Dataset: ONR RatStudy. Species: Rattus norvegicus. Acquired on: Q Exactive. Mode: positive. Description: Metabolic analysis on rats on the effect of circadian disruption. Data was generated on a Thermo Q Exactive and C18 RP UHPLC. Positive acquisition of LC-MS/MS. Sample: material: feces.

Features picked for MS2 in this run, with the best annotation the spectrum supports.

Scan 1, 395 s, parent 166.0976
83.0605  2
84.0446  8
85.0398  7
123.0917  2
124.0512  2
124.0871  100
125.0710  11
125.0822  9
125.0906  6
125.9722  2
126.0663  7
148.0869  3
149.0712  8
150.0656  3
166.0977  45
The ion is C8H12N3O+. Estimated probability 0.99.
Peak assignments: 84.0446: C4H6NO+ (loss of C4H6N2); 85.0398: C3H5N2O+ (loss of C5H7N); 124.0871: C6H10N3+ (loss of C2H2O); 125.0710: C6H9N2O+ (loss of C2H3N); 126.0663: C5H8N3O+ (loss of C3H4); 149.0712: C8H9N2O+ (loss of NH3); 166.0977: C8H12N3O+ precursor

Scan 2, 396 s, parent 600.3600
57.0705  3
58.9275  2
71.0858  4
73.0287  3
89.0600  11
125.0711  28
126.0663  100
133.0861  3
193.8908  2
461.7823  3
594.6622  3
Unknown.

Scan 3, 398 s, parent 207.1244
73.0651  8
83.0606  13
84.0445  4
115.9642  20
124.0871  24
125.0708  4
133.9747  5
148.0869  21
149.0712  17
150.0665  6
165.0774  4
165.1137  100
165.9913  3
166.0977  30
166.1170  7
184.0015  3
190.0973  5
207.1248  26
The ion is C10H15N4O+. Estimated probability 0.95.
Peak assignments: 73.0651: C4H9O+ (loss of C6H6N4); 83.0606: C4H7N2+ (loss of C6H8N2O); 124.0871: C6H10N3+ (loss of C4H5NO); 125.0708: C6H9N2O+ (loss of C4H6N2); 148.0869: C8H10N3+ (loss of C2H5NO); 149.0712: C8H9N2O+ (loss of C2H6N2); 150.0665: C7H8N3O+ (loss of C3H7N); 165.0774: C7H9N4O+ (loss of C3H6); 165.1137: C8H13N4+ (loss of C2H2O); 166.0977: C8H12N3O+ (loss of C2H3N); 190.0973: C10H12N3O+ (loss of NH3); 207.1248: C10H15N4O+ precursor

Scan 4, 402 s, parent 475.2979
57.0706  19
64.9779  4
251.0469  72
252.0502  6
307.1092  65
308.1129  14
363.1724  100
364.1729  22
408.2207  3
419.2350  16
C28H44O4P+; most likely C28H43O4P as [M+H]+. No structure assigned. Estimated probability 0.90.
Peak assignments: 57.0706: C4H9+; 251.0469: C12H12O4P+; 307.1092: C16H20O4P+ (loss of C12H24); 363.1724: C20H28O4P+ (loss of C8H16); 419.2350: C24H36O4P+ (loss of C4H8)
Structure candidates for C28H43O4P [M+H]+, most likely first: bis(2,4-ditert-butylphenyl) hydrogen phosphate, CC(C)(C)c1ccc(OP(=O)(O)Oc2ccc(C(C)(C)C)cc2C(C)(C)C)c(C(C)(C)C)c1 (0.30); bis(2,6-ditert-butylphenyl) hydrogen phosphate, CC(C)(C)c1cccc(C(C)(C)C)c1OP(=O)(O)Oc1c(C(C)(C)C)cccc1C(C)(C)C (0.07); CC(C)(C)CC(C)(C)c1ccc(OP(=O)(O)Oc2ccc(C(C)(C)CC(C)(C)C)cc2)cc1 (0.04); bis(3,5-ditert-butylphenyl) hydrogen phosphate, CC(C)(C)c1cc(OP(=O)(O)Oc2cc(C(C)(C)C)cc(C(C)(C)C)c2)cc(C(C)(C)C)c1 (0.03); none of these (0.56)

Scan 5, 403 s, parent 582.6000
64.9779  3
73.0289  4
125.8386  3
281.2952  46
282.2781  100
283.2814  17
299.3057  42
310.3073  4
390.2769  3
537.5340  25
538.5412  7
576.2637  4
Unassigned.
